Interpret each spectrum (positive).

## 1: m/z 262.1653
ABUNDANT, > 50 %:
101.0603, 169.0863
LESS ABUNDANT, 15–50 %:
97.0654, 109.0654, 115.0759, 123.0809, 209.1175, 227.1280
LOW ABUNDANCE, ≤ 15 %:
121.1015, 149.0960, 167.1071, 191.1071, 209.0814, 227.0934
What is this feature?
Likely formula C12H20O5 ([M+NH4]+, ion C12H24NO5+). Confidence 0.98. Retention time: 9.7 min.
Fragment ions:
227.1280 C12H19O4+ (H2O + NH3 lost)
209.1175 C12H17O3+ (2 H2O + NH3 lost)
191.1071 C12H15O2+ (H9NO3 lost)
169.0863 C9H13O3+ (C3H11NO2 lost)
167.1071 C10H15O2+ (C2H9NO3 lost)
121.1015 C9H13+
115.0759 C6H11O2+
109.0654 C7H9O+
101.0603 C5H9O2+
97.0654 C6H9O+

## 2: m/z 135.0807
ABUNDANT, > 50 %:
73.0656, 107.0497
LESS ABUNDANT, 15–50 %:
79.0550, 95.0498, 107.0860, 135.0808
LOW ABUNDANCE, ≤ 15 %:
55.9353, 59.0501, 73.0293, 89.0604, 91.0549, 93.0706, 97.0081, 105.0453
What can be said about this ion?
Ion formula C9H11O+; adduct and structure open. Confidence 1.00. Retention time: 9.7 min.
Fragment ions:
135.0808 precursor
107.0860 C8H11+ (CO lost)
107.0497 C7H7O+ (C2H4 lost)
95.0498 C6H7O+ (C3H4 lost)
93.0706 C7H9+ (C2H2O lost)
91.0549 C7H7+ (C2H4O lost)
79.0550 C6H7+ (C3H4O lost)
59.0501 C3H7O+ (C6H4 lost)

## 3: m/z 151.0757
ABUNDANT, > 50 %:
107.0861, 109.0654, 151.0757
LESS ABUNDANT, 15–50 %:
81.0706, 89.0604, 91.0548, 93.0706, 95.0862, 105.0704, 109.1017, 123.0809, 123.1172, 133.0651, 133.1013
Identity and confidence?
Ion formula C9H11O2+; adduct and structure open. Confidence 1.00. Retention time: 9.6 min.
Fragment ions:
151.0757 precursor
133.0651 C9H9O+ (H2O lost)
109.0654 C7H9O+ (C2H2O lost)
107.0861 C8H11+ (CO2 lost)
105.0704 C8H9+ (CH2O2 lost)
95.0862 C7H11+ (C2O2 lost)
93.0706 C7H9+ (C2H2O2 lost)
91.0548 C7H7+ (C2H4O2 lost)
81.0706 C6H9+ (C3H2O2 lost)

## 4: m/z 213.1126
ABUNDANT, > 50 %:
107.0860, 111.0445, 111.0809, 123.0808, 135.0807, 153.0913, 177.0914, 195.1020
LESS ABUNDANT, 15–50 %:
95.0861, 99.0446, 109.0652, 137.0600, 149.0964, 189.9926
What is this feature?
Likely formula C11H16O4 ([M+H]+, ion C11H17O4+). Confidence 0.86. Retention time: 9.6 min.
Fragment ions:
195.1020 C11H15O3+ (H2O lost)
177.0914 C11H13O2+ (2 H2O lost)
153.0913 C9H13O2+ (C2H4O2 lost)
149.0964 C10H13O+ (CH2O2 + H2O lost)
137.0600 C8H9O2+ (C3H8O2 lost)
135.0807 C9H11O+ (C2H6O3 lost)
111.0809 C7H11O+
111.0445 C6H7O2+
109.0652 C7H9O+
107.0860 C8H11+
99.0446 C5H7O2+
95.0861 C7H11+

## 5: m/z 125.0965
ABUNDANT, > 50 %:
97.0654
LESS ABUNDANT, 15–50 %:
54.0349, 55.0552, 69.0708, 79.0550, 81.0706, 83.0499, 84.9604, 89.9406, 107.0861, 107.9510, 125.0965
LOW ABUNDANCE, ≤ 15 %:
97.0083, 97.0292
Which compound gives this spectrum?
Ion formula C8H13O+; adduct and structure open. Confidence 0.99. Retention time: 9.5 min.
Fragment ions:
125.0965 precursor
107.0861 C8H11+ (H2O lost)
97.0654 C6H9O+ (C2H4 lost)
83.0499 C5H7O+ (C3H6 lost)
81.0706 C6H9+ (C2H4O lost)
79.0550 C6H7+ (C2H6O lost)
69.0708 C5H9+ (C3H4O lost)
55.0552 C4H7+ (C4H6O lost)

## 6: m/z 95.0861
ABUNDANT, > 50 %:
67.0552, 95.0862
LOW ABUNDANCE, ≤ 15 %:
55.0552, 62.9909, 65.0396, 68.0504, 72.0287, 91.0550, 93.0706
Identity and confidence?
Ion formula C7H11+; adduct and structure open. Confidence 1.00. Retention time: 9.7 min.
Fragment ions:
95.0862 precursor
67.0552 C5H7+ (C2H4 lost)
65.0396 C5H5+ (C2H6 lost)
55.0552 C4H7+ (C3H4 lost)

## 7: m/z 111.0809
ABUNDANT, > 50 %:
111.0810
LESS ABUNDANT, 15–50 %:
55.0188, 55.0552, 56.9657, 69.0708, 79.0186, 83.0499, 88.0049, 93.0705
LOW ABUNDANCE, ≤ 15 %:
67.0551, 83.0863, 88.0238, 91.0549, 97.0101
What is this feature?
Ion formula C7H11O+; adduct and structure open. Confidence 0.97. Retention time: 9.6 min.
Fragment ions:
111.0810 precursor
93.0705 C7H9+ (H2O lost)
83.0863 C6H11+ (CO lost)
83.0499 C5H7O+ (C2H4 lost)
69.0708 C5H9+ (C2H2O lost)
67.0551 C5H7+ (C2H4O lost)
55.0552 C4H7+ (C3H4O lost)
55.0188 C3H3O+ (C4H8 lost)

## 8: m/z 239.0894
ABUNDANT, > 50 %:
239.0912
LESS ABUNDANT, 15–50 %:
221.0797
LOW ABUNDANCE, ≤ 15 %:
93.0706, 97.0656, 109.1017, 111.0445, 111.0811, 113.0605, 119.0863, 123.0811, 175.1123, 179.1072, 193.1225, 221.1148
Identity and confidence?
Likely formula C10H16O5 ([M+Na]+, ion C10H16NaO5+). Confidence 0.95. Retention time: 9.6 min.
Fragment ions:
239.0912 precursor
221.0797 C10H14NaO4+ (H2O lost)
119.0863 C9H11+
113.0605 C6H9O2+
111.0811 C7H11O+
111.0445 C6H7O2+
109.1017 C8H13+
97.0656 C6H9O+
93.0706 C7H9+

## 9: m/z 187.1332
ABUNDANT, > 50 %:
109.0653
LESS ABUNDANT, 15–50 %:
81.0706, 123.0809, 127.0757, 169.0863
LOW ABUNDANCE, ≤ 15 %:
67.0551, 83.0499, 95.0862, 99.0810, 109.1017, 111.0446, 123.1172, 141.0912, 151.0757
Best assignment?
Likely formula C10H18O3 ([M+H]+, ion C10H19O3+). Confidence 0.97. Retention time: 9.6 min.
Fragment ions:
141.0912 C8H13O2+ (C2H6O lost)
127.0757 C7H11O2+ (C3H8O lost)
123.1172 C9H15+ (CH2O2 + H2O lost)
109.1017 C8H13+ (C2H6O3 lost)
109.0653 C7H9O+ (C3H10O2 lost)
99.0810 C6H11O+ (C4H8O2 lost)
95.0862 C7H11+ (C3H8O3 lost)
83.0499 C5H7O+
81.0706 C6H9+
67.0551 C5H7+

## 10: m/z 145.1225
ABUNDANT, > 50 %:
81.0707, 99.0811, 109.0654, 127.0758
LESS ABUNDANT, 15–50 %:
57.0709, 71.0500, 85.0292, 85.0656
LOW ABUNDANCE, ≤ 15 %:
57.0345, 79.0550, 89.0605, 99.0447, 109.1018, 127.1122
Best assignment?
Likely formula C8H16O2 ([M+H]+, ion C8H17O2+). Confidence 0.98. Retention time: 9.7 min.
Fragment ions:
127.1122 C8H15O+ (H2O lost)
109.1018 C8H13+ (2 H2O lost)
99.0811 C6H11O+ (C2H6O lost)
85.0656 C5H9O+ (C3H8O lost)
81.0707 C6H9+ (C2H8O2 lost)
79.0550 C6H7+ (C2H10O2 lost)
71.0500 C4H7O+ (C4H10O lost)
57.0709 C4H9+ (C4H8O2 lost)
57.0345 C3H5O+ (C5H12O lost)
Structure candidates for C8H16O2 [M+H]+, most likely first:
0.10 octanoate, CCCCCCCC(=O)O
0.90 something else

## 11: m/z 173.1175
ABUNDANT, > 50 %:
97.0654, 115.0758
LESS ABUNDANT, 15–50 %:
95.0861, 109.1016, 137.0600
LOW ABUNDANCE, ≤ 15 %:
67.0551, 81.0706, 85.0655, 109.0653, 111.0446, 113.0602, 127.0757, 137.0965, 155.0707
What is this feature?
Ion formula C9H17O3+; adduct and structure open. Confidence 1.00. Retention time: 9.6 min.
Fragment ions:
137.0965 C9H13O+ (2 H2O lost)
127.0757 C7H11O2+ (C2H6O lost)
115.0758 C6H11O2+ (C3H6O lost)
113.0602 C6H9O2+ (C3H8O lost)
111.0446 C6H7O2+ (C3H10O lost)
109.1016 C8H13+ (CH2O2 + H2O lost)
109.0653 C7H9O+ (C2H8O2 lost)
97.0654 C6H9O+ (C3H8O2 lost)
95.0861 C7H11+ (C2H6O3 lost)
85.0655 C5H9O+ (C4H8O2 lost)
81.0706 C6H9+ (C3H8O3 lost)
67.0551 C5H7+

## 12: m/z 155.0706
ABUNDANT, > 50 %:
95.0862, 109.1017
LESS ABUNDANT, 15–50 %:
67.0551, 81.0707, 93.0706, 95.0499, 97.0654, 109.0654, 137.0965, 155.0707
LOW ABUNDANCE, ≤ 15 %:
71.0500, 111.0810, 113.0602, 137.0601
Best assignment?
Ion formula C8H11O3+; adduct and structure open. Confidence 1.00. Retention time: 9.6 min.
Fragment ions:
155.0707 precursor
137.0601 C8H9O2+ (H2O lost)
113.0602 C6H9O2+ (C2H2O lost)
111.0810 C7H11O+ (CO2 lost)
109.0654 C7H9O+ (CH2O2 lost)
97.0654 C6H9O+ (C2H2O2 lost)
95.0499 C6H7O+ (C2H4O2 lost)
93.0706 C7H9+ (CH2O3 lost)
81.0707 C6H9+ (C2H2O3 lost)
71.0500 C4H7O+ (C4H4O2 lost)
67.0551 C5H7+ (C3H4O3 lost)

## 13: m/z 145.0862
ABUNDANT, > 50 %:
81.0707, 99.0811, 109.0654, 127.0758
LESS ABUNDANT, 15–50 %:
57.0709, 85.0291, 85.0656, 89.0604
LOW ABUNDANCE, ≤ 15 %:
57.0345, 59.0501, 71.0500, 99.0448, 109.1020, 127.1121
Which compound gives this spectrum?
Likely formula C7H12O3 ([M+H]+, ion C7H13O3+). Confidence 0.98. Retention time: 9.7 min.
Fragment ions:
127.0758 C7H11O2+ (H2O lost)
109.0654 C7H9O+ (2 H2O lost)
99.0811 C6H11O+ (CH2O2 lost)
99.0448 C5H7O2+ (C2H6O lost)
89.0604 C4H9O2+ (C3H4O lost)
85.0656 C5H9O+ (C2H4O2 lost)
85.0291 C4H5O2+ (C3H8O lost)
81.0707 C6H9+ (CH2O2 + H2O lost)
71.0500 C4H7O+ (C3H6O2 lost)
59.0501 C3H7O+ (C4H6O2 lost)
57.0709 C4H9+ (C3H4O3 lost)
57.0345 C3H5O+ (C4H8O2 lost)

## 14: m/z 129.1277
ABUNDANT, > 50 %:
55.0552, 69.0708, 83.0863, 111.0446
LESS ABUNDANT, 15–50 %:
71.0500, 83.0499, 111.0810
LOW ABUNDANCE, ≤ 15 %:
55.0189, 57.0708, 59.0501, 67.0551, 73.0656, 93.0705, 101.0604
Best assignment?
Likely formula C8H16O ([M+H]+, ion C8H17O+). Confidence 0.96. Retention time: 9.5 min.
Fragment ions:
83.0863 C6H11+ (C2H6O lost)
73.0656 C4H9O+ (C4H8 lost)
71.0500 C4H7O+ (C4H10 lost)
69.0708 C5H9+ (C3H8O lost)
67.0551 C5H7+ (C3H10O lost)
59.0501 C3H7O+ (C5H10 lost)
57.0708 C4H9+ (C4H8O lost)
55.0552 C4H7+ (C4H10O lost)
Structure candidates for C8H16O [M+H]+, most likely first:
0.11 1-Octen-3-ol, C=CC(O)CCCCC
0.03 3,4-dimethylhexanal, CCC(C)C(C)CC=O
0.86 something else

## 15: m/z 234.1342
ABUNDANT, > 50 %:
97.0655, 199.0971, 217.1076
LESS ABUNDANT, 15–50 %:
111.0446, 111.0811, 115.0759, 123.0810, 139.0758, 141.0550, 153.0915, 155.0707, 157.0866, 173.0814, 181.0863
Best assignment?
Ion formula C10H20NO5+; adduct and structure open. Confidence 1.00. Retention time: 9.7 min.
Fragment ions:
217.1076 C10H17O5+ (NH3 lost)
199.0971 C10H15O4+ (H2O + NH3 lost)
181.0863 C10H13O3+ (2 H2O + NH3 lost)
173.0814 C8H13O4+ (C2H7NO lost)
157.0866 C8H13O3+ (C2H7NO2 lost)
155.0707 C8H11O3+ (C2H9NO2 lost)
153.0915 C9H13O2+ (CH7NO3 lost)
141.0550 C7H9O3+ (C3H11NO2 lost)
139.0758 C8H11O2+ (C2H9NO3 lost)
115.0759 C6H11O2+
111.0811 C7H11O+
111.0446 C6H7O2+
97.0655 C6H9O+

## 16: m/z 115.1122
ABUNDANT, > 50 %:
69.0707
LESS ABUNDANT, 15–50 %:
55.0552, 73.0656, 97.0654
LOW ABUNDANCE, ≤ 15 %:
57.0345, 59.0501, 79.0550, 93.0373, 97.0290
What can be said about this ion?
Likely formula C7H14O ([M+H]+, ion C7H15O+). Likely class: Organooxygen compounds. Confidence 0.94. Retention time: 9.5 min.
Fragment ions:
73.0656 C4H9O+ (C3H6 lost)
69.0707 C5H9+ (C2H6O lost)
59.0501 C3H7O+ (C4H8 lost)
57.0345 C3H5O+ (C4H10 lost)
55.0552 C4H7+ (C3H8O lost)

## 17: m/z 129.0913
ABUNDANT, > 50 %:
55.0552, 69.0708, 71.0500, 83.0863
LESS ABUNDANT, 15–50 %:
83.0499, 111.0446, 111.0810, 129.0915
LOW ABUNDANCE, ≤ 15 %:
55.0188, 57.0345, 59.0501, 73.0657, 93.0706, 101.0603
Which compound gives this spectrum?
Ion formula C7H13O2+; adduct and structure open. Confidence 1.00. Retention time: 9.6 min.
Fragment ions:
129.0915 precursor
111.0810 C7H11O+ (H2O lost)
101.0603 C5H9O2+ (C2H4 lost)
93.0706 C7H9+ (2 H2O lost)
83.0863 C6H11+ (CH2O2 lost)
83.0499 C5H7O+ (C2H6O lost)
73.0657 C4H9O+ (C3H4O lost)
71.0500 C4H7O+ (C3H6O lost)
69.0708 C5H9+ (C2H4O2 lost)
59.0501 C3H7O+ (C4H6O lost)
57.0345 C3H5O+ (C4H8O lost)
55.0552 C4H7+ (C3H6O2 lost)
55.0188 C3H3O+ (C4H10O lost)

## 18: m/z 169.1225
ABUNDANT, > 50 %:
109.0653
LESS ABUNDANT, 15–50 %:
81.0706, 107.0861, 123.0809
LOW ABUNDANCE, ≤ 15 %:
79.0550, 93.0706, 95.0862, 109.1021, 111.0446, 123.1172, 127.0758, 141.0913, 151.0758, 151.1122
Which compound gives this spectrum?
Ion formula C10H17O2+; adduct and structure open. Confidence 1.00. Retention time: 9.5 min.
Fragment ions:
151.1122 C10H15O+ (H2O lost)
141.0913 C8H13O2+ (C2H4 lost)
127.0758 C7H11O2+ (C3H6 lost)
123.1172 C9H15+ (CH2O2 lost)
111.0446 C6H7O2+ (C4H10 lost)
109.1021 C8H13+ (C2H4O2 lost)
109.0653 C7H9O+ (C3H8O lost)
107.0861 C8H11+ (C2H6O2 lost)
95.0862 C7H11+ (C3H6O2 lost)
93.0706 C7H9+ (C3H8O2 lost)
81.0706 C6H9+ (C4H8O2 lost)
79.0550 C6H7+ (C4H10O2 lost)

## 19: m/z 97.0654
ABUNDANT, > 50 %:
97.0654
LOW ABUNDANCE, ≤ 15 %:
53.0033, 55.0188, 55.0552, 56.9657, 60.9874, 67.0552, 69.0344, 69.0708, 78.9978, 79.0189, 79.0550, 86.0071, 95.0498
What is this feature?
Ion formula C6H9O+; adduct and structure open. Possibly formed in the source. Confidence 1.00. Retention time: 9.6 min.
Fragment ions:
97.0654 precursor
79.0550 C6H7+ (H2O lost)
69.0708 C5H9+ (CO lost)
69.0344 C4H5O+ (C2H4 lost)
67.0552 C5H7+ (CH2O lost)
55.0552 C4H7+ (C2H2O lost)
55.0188 C3H3O+ (C3H6 lost)
53.0033 C3HO+ (C3H8 lost)

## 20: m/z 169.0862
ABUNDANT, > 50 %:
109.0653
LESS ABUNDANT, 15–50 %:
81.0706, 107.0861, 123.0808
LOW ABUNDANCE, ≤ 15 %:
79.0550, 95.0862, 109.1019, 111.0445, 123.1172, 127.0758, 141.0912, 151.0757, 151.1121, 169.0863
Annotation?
Ion formula C9H13O3+; adduct and structure open. Confidence 1.00. Retention time: 9.5 min.
Fragment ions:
169.0863 precursor
151.0757 C9H11O2+ (H2O lost)
141.0912 C8H13O2+ (CO lost)
127.0758 C7H11O2+ (C2H2O lost)
111.0445 C6H7O2+ (C3H6O lost)
109.0653 C7H9O+ (C2H4O2 lost)
107.0861 C8H11+ (CH2O3 lost)
95.0862 C7H11+ (C2H2O3 lost)
81.0706 C6H9+ (C3H4O3 lost)
79.0550 C6H7+ (C3H6O3 lost)

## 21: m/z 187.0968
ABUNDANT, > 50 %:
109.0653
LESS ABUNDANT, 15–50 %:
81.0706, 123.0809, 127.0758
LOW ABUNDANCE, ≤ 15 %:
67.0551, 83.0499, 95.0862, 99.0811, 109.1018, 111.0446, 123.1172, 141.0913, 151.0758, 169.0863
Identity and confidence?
Ion formula C9H15O4+; adduct and structure open. Confidence 0.99. Retention time: 9.6 min.
Fragment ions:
169.0863 C9H13O3+ (H2O lost)
151.0758 C9H11O2+ (2 H2O lost)
141.0913 C8H13O2+ (CH2O2 lost)
127.0758 C7H11O2+ (C2H4O2 lost)
111.0446 C6H7O2+ (C3H8O2 lost)
109.1018 C8H13+ (CH2O4 lost)
109.0653 C7H9O+ (C2H6O3 lost)
99.0811 C6H11O+ (C3H4O3 lost)
95.0862 C7H11+ (C2H4O4 lost)
83.0499 C5H7O+
81.0706 C6H9+
67.0551 C5H7+

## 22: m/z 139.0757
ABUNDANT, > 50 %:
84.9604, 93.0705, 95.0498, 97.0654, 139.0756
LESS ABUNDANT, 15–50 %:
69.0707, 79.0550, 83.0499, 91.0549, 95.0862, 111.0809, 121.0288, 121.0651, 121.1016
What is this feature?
Likely formula C8H10O2 ([M+H]+, ion C8H11O2+). Confidence 0.96. Retention time: 9.5 min.
Fragment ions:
139.0756 precursor
121.0651 C8H9O+ (H2O lost)
111.0809 C7H11O+ (CO lost)
97.0654 C6H9O+ (C2H2O lost)
95.0862 C7H11+ (CO2 lost)
95.0498 C6H7O+ (C2H4O lost)
93.0705 C7H9+ (CH2O2 lost)
91.0549 C7H7+ (CH4O2 lost)
83.0499 C5H7O+ (C3H4O lost)
79.0550 C6H7+ (C2H4O2 lost)
69.0707 C5H9+ (C3H2O2 lost)

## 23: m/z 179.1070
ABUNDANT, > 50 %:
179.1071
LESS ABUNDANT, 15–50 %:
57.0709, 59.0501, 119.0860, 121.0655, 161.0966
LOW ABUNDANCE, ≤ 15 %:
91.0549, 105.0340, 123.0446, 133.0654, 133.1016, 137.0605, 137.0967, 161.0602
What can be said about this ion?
Ion formula C11H15O2+; adduct and structure open. Confidence 1.00. Retention time: 9.5 min.
Fragment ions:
179.1071 precursor
161.0966 C11H13O+ (H2O lost)
137.0967 C9H13O+ (C2H2O lost)
137.0605 C8H9O2+ (C3H6 lost)
133.1016 C10H13+ (CH2O2 lost)
133.0654 C9H9O+ (C2H6O lost)
123.0446 C7H7O2+ (C4H8 lost)
121.0655 C8H9O+ (C3H6O lost)
119.0860 C9H11+ (C2H4O2 lost)
105.0340 C7H5O+ (C4H10O lost)
91.0549 C7H7+ (C4H8O2 lost)
59.0501 C3H7O+
57.0709 C4H9+

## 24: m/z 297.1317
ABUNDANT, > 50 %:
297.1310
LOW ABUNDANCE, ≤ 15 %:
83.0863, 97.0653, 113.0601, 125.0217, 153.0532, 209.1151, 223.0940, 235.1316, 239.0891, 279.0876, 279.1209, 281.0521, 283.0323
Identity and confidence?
Likely formula C13H22O6 ([M+Na]+, ion C13H22NaO6+). Confidence 0.95. Retention time: 9.5 min.
Fragment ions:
297.1310 precursor
279.1209 C13H20NaO5+ (H2O lost)
235.1316 C12H20NaO3+ (CH2O3 lost)
209.1151 C10H18NaO3+ (C3H4O3 lost)
153.0532 C6H10NaO3+
125.0217 C4H6NaO3+
113.0601 C6H9O2+
97.0653 C6H9O+
83.0863 C6H11+

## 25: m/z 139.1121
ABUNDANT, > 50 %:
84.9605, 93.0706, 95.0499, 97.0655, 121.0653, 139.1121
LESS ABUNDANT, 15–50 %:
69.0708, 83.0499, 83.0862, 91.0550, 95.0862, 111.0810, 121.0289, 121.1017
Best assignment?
Ion formula C9H15O+; adduct and structure open. Confidence 1.00. Retention time: 9.5 min.
Fragment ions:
139.1121 precursor
121.1017 C9H13+ (H2O lost)
111.0810 C7H11O+ (C2H4 lost)
97.0655 C6H9O+ (C3H6 lost)
95.0862 C7H11+ (C2H4O lost)
95.0499 C6H7O+ (C3H8 lost)
93.0706 C7H9+ (C2H6O lost)
91.0550 C7H7+ (C2H8O lost)
83.0862 C6H11+ (C3H4O lost)
83.0499 C5H7O+ (C4H8 lost)
69.0708 C5H9+ (C4H6O lost)

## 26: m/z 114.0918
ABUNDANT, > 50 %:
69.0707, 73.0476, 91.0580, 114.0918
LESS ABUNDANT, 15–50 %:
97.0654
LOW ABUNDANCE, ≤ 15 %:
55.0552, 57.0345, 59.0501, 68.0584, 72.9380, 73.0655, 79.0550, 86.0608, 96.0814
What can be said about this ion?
Ion formula C6H12NO+; adduct and structure open. Confidence 1.00. Retention time: 9.6 min.
Fragment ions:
114.0918 precursor
97.0654 C6H9O+ (NH3 lost)
96.0814 C6H10N+ (H2O lost)
86.0608 C4H8NO+ (C2H4 lost)
79.0550 C6H7+ (H2O + NH3 lost)
73.0655 C4H9O+ (C2H3N lost)
69.0707 C5H9+ (CH3NO lost)
59.0501 C3H7O+ (C3H5N lost)
57.0345 C3H5O+ (C3H7N lost)
55.0552 C4H7+ (C2H5NO lost)

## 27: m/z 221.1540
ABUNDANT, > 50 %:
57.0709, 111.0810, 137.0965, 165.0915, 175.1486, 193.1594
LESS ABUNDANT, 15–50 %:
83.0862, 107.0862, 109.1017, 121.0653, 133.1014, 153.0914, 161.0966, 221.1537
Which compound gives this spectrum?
Ion formula C14H21O2+; adduct and structure open. Confidence 1.00. Retention time: 9.7 min.
Fragment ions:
221.1537 precursor
193.1594 C13H21O+ (CO lost)
175.1486 C13H19+ (CH2O2 lost)
165.0915 C10H13O2+ (C4H8 lost)
161.0966 C11H13O+ (C3H8O lost)
153.0914 C9H13O2+ (C5H8 lost)
137.0965 C9H13O+ (C5H8O lost)
133.1014 C10H13+ (C4H8O2 lost)
121.0653 C8H9O+
111.0810 C7H11O+
109.1017 C8H13+
107.0862 C8H11+
83.0862 C6H11+
57.0709 C4H9+

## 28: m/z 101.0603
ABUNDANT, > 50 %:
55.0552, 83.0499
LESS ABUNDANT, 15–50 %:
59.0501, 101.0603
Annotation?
Ion formula C5H9O2+; adduct and structure open. Likely class: Lactones. Confidence 1.00. Retention time: 9.7 min.
Fragment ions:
101.0603 precursor
83.0499 C5H7O+ (H2O lost)
59.0501 C3H7O+ (C2H2O lost)
55.0552 C4H7+ (CH2O2 lost)

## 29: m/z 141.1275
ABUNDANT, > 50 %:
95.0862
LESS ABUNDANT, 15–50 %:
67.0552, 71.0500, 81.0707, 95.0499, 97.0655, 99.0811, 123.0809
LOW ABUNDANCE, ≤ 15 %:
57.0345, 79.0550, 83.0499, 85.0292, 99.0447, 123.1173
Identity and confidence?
Likely formula C9H16O ([M+H]+, ion C9H17O+). Confidence 0.97. Retention time: 9.6 min.
Fragment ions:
123.1173 C9H15+ (H2O lost)
99.0811 C6H11O+ (C3H6 lost)
97.0655 C6H9O+ (C3H8 lost)
95.0862 C7H11+ (C2H6O lost)
83.0499 C5H7O+ (C4H10 lost)
81.0707 C6H9+ (C3H8O lost)
79.0550 C6H7+ (C3H10O lost)
71.0500 C4H7O+ (C5H10 lost)
67.0552 C5H7+ (C4H10O lost)
57.0345 C3H5O+ (C6H12 lost)

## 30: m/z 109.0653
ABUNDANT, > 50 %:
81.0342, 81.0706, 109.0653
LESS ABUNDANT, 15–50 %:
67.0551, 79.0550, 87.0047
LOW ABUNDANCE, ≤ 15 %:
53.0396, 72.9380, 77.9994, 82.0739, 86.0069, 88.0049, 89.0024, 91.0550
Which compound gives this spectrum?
Ion formula C7H9O+; adduct and structure open. Confidence 1.00. Retention time: 9.6 min.
Fragment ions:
109.0653 precursor
81.0706 C6H9+ (CO lost)
81.0342 C5H5O+ (C2H4 lost)
79.0550 C6H7+ (CH2O lost)
67.0551 C5H7+ (C2H2O lost)
53.0396 C4H5+ (C3H4O lost)

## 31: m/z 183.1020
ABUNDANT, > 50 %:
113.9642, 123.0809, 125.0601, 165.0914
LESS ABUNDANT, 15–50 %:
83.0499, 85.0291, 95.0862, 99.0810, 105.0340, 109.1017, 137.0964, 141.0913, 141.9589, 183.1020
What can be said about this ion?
Ion formula C10H15O3+; adduct and structure open. Confidence 1.00. Retention time: 9.5 min.
Fragment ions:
183.1020 precursor
165.0914 C10H13O2+ (H2O lost)
141.0913 C8H13O2+ (C2H2O lost)
137.0964 C9H13O+ (CH2O2 lost)
125.0601 C7H9O2+ (C3H6O lost)
109.1017 C8H13+ (C2H2O3 lost)
105.0340 C7H5O+ (C3H10O2 lost)
99.0810 C6H11O+ (C4H4O2 lost)
95.0862 C7H11+ (C3H4O3 lost)
85.0291 C4H5O2+ (C6H10O lost)
83.0499 C5H7O+

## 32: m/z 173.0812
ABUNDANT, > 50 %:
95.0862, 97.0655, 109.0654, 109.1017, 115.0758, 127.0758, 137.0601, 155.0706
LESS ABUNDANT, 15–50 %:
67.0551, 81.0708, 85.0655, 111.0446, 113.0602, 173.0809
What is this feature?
Ion formula C8H13O4+; adduct and structure open. Confidence 0.99. Retention time: 9.6 min.
Fragment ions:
173.0809 precursor
155.0706 C8H11O3+ (H2O lost)
137.0601 C8H9O2+ (2 H2O lost)
127.0758 C7H11O2+ (CH2O2 lost)
115.0758 C6H11O2+ (C2H2O2 lost)
113.0602 C6H9O2+ (C2H4O2 lost)
111.0446 C6H7O2+ (C2H6O2 lost)
109.0654 C7H9O+ (CH2O2 + H2O lost)
97.0655 C6H9O+ (C2H4O3 lost)
95.0862 C7H11+ (CH2O4 lost)
85.0655 C5H9O+ (C3H4O3 lost)
81.0708 C6H9+ (C2H4O4 lost)
67.0551 C5H7+

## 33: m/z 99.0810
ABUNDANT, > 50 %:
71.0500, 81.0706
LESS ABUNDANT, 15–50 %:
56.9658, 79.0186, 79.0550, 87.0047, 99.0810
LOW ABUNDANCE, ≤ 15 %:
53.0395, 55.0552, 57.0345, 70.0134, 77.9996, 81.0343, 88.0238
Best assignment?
Ion formula C6H11O+; adduct and structure open. Confidence 0.92. Retention time: 9.5 min.
Fragment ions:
99.0810 precursor
81.0706 C6H9+ (H2O lost)
71.0500 C4H7O+ (C2H4 lost)
57.0345 C3H5O+ (C3H6 lost)
55.0552 C4H7+ (C2H4O lost)
53.0395 C4H5+ (C2H6O lost)

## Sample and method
Source given for the study: C57BL/6
Acquired on: Q-Exactive
Study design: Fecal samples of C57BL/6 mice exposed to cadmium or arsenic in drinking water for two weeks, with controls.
Method: nanoLC Q-Exactive positive DDA
Project: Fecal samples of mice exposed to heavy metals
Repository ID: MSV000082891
